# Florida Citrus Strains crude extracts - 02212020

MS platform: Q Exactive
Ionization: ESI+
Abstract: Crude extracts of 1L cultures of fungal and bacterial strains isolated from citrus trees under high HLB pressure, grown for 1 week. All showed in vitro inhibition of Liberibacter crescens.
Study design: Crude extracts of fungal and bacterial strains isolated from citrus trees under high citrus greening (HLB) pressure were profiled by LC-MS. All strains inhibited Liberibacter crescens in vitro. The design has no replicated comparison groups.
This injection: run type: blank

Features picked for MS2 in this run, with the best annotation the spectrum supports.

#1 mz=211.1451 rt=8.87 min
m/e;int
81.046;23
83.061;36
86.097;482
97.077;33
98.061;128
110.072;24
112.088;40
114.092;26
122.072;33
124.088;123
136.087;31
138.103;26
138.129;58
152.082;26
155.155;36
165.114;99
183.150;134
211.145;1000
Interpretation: Ion formula C11H19N2O2+; adduct and structure open. Likely class: Carboxylic acids and derivatives. Estimated probability 0.98.
Ranked candidates for C11H18N2O2 [M+H]+: Cyclo(proline-leucine), CC(C)CC1NC(=O)C2CCCN2C1=O (0.10) | none of these (0.90)

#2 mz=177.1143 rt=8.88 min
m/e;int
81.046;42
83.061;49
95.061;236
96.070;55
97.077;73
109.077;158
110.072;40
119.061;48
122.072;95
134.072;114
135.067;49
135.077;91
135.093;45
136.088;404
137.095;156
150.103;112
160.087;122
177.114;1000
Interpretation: Ion formula C9H13N4+; adduct and structure open. Estimated probability 1.00.

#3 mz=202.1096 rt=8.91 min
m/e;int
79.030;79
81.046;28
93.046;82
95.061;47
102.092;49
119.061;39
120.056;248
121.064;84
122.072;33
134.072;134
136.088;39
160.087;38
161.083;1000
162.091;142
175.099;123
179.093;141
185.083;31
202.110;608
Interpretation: Ion formula C10H12N5+; adduct and structure open. Estimated probability 0.99.

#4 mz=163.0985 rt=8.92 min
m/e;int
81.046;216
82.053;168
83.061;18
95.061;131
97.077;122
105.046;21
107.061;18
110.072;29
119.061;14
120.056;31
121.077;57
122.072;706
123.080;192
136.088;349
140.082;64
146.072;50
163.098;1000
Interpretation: Ion formula C8H11N4+; adduct and structure open. Estimated probability 1.00.

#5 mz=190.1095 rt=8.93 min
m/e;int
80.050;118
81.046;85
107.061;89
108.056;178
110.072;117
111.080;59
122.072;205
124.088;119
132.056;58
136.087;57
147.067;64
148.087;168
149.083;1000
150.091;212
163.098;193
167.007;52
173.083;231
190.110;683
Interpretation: Assigned ions: 173.083 C9H9N4+, 149.083 C7H9N4+, 122.072 C6H8N3+. Ion formula C9H12N5+; adduct and structure open. Estimated probability 0.99.

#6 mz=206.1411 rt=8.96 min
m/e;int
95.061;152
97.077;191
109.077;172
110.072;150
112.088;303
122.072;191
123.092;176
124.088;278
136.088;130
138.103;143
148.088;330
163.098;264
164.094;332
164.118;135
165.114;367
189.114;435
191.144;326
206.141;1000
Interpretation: Ion formula C10H16N5+; adduct and structure open. Estimated probability 0.97.

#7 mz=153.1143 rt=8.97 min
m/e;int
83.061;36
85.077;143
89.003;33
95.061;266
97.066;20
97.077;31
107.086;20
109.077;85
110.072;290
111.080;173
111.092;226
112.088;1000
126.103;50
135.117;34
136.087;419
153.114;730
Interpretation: Ion formula C7H13N4+; adduct and structure open. Estimated probability 1.00.

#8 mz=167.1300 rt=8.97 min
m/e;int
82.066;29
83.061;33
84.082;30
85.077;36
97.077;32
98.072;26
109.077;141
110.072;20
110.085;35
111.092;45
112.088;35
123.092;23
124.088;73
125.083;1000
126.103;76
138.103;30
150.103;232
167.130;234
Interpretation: Ion C8H15N4+, likely [M+H]+ of C8H14N4; structure open. Estimated probability 0.89.

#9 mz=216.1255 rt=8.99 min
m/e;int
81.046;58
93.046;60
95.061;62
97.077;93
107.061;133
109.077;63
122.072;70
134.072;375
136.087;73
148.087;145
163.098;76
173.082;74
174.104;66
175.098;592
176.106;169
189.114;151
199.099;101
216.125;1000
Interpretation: Ion formula C11H14N5+; adduct and structure open. Estimated probability 1.00.

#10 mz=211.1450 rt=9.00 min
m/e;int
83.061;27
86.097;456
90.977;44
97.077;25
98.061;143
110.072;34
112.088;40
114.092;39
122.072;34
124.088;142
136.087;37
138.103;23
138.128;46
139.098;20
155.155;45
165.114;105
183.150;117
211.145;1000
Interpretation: Ion formula C11H19N2O2+; adduct and structure open. Likely class: Carboxylic acids and derivatives. Estimated probability 0.99.

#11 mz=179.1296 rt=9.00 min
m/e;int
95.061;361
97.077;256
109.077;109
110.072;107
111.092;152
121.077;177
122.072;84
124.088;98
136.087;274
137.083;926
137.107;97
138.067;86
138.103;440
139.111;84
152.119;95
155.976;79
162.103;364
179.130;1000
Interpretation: Ion formula C9H15N4+; adduct and structure open. Estimated probability 0.99.

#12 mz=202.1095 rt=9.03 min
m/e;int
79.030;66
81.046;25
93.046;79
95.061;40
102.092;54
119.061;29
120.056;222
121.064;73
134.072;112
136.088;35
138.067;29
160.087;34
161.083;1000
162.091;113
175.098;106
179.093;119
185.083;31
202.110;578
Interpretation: Peaks explained: 161.083 C8H9N4+, 134.072 C7H8N3+, 120.056 C6H6N3+. Ion formula C10H12N5+; adduct and structure open. Estimated probability 0.99.

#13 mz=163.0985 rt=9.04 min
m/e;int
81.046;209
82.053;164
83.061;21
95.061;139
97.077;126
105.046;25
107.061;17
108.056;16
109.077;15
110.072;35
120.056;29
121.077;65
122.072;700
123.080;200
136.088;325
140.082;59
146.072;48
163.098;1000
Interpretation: Ion formula C8H11N4+; adduct and structure open. Estimated probability 1.00.

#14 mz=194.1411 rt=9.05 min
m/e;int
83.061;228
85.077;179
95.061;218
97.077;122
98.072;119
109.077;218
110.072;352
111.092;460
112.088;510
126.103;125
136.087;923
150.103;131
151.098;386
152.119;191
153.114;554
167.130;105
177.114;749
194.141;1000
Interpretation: Main product ions: 153.114 C7H13N4+, 136.087 C7H10N3+, 112.088 C5H10N3+, 111.092 C6H11N2+. Ion formula C9H16N5+; adduct and structure open. Estimated probability 1.00.

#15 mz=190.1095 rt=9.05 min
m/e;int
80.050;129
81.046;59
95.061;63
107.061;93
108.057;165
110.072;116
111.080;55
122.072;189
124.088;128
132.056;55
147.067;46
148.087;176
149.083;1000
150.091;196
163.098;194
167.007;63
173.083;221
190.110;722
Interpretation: Ion formula C9H12N5+; adduct and structure open. Estimated probability 0.99.

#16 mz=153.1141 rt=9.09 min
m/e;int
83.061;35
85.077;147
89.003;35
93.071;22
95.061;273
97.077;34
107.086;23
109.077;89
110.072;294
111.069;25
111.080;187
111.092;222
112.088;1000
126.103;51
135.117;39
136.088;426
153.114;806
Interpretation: Fragments: 136.088 C7H10N3+, 112.088 C5H10N3+, 110.072 C5H8N3+, 95.061 C5H7N2+. Ion formula C7H13N4+; adduct and structure open. Estimated probability 1.00.

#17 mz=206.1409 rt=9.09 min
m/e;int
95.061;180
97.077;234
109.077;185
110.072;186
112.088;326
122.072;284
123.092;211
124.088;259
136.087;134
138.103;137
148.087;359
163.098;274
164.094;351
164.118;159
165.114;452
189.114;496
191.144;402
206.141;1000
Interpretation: Fragments: 189.114 C10H13N4+, 165.114 C8H13N4+, 164.094 C7H10N5+, 148.087 C8H10N3+, 122.072 C6H8N3+, 112.088 C5H10N3+. Ion formula C10H16N5+; adduct and structure open. Estimated probability 0.97.

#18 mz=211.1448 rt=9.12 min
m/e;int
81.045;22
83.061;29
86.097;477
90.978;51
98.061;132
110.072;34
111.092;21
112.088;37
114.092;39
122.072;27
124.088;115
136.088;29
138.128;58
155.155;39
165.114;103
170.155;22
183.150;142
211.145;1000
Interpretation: Ion formula C11H19N2O2+; adduct and structure open. Likely class: Carboxylic acids and derivatives. Estimated probability 0.99.

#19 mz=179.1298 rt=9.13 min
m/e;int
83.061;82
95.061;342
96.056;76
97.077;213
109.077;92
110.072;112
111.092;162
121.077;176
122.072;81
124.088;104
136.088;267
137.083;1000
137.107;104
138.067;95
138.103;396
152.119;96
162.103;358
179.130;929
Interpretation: Fragments: 162.103 C9H12N3+, 138.103 C7H12N3+, 137.083 C6H9N4+. Ion formula C9H15N4+; adduct and structure open. Estimated probability 0.99.

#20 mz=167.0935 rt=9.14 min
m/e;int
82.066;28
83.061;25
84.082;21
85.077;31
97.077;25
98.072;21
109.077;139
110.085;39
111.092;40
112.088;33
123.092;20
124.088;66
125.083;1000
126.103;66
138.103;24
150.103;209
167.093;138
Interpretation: Peaks explained: 125.083 C5H9N4+, 124.088 C6H10N3+, 109.077 C6H9N2+. Ion C7H11N4O+, likely [M+H]+ of C7H10N4O; structure open. Likely class: Organonitrogen compounds. Estimated probability 0.93.
Ranked candidates for C7H10N4O [M+H]+: CC(=O)Nc1nc(C)nc(C)n1 (in silico) (0.06) | CC(=O)Nc1nnc(C)c(C)n1 (in silico) (0.05) | N-[6-(methylamino)pyrimidin-4-yl]acetamide, CNc1cc(NC(C)=O)ncn1 (0.04) | none of these (0.85)

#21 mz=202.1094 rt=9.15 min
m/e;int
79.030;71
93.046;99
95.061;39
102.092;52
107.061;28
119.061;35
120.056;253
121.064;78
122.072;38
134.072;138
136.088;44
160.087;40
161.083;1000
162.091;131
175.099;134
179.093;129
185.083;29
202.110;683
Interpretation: Main product ions: 161.083 C8H9N4+, 134.072 C7H8N3+, 120.056 C6H6N3+. Ion formula C10H12N5+; adduct and structure open. Estimated probability 0.99.

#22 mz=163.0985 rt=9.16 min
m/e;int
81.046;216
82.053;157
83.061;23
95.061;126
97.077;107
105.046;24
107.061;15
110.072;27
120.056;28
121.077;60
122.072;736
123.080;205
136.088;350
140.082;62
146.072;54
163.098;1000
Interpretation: Ion formula C8H11N4+; adduct and structure open. Estimated probability 1.00.

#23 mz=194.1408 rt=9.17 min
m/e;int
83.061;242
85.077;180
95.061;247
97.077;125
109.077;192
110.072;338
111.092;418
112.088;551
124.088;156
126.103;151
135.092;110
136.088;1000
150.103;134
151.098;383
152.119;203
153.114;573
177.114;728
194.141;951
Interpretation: Ion formula C9H16N5+; adduct and structure open. Estimated probability 1.00.

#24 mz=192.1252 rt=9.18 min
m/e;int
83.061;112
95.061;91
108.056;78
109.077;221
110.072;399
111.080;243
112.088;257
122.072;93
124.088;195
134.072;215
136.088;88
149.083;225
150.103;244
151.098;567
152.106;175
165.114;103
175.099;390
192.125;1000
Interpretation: Ion formula C9H14N5+; adduct and structure open. Estimated probability 0.96.

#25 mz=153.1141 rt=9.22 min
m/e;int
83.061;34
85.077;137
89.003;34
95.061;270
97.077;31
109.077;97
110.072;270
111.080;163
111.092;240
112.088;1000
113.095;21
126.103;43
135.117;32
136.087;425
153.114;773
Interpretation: Ion formula C7H13N4+; adduct and structure open. Estimated probability 1.00.

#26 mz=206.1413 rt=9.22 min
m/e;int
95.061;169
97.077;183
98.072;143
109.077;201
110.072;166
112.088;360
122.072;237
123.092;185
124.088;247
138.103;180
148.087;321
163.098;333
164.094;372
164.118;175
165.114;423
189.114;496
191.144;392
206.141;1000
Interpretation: Ion formula C10H16N5+; adduct and structure open. Estimated probability 0.97.

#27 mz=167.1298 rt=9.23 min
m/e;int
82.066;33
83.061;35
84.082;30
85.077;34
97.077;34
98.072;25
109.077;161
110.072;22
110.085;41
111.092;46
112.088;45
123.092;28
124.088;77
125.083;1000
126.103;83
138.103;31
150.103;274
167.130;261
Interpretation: Ion C8H15N4+, likely [M+H]+ of C8H14N4; structure open. Estimated probability 0.89.

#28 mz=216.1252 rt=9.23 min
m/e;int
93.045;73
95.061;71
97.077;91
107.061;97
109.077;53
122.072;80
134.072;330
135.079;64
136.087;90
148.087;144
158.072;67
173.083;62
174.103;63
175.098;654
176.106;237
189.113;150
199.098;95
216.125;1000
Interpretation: Fragment formulas: 175.098 C9H11N4+, 148.087 C8H10N3+, 134.072 C7H8N3+. Ion formula C11H14N5+; adduct and structure open. Estimated probability 1.00.

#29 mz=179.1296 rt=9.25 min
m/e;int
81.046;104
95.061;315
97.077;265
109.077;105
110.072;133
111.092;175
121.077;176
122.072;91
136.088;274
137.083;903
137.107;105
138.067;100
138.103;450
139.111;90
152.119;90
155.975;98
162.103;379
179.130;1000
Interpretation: Ion formula C9H15N4+; adduct and structure open. Estimated probability 0.99.
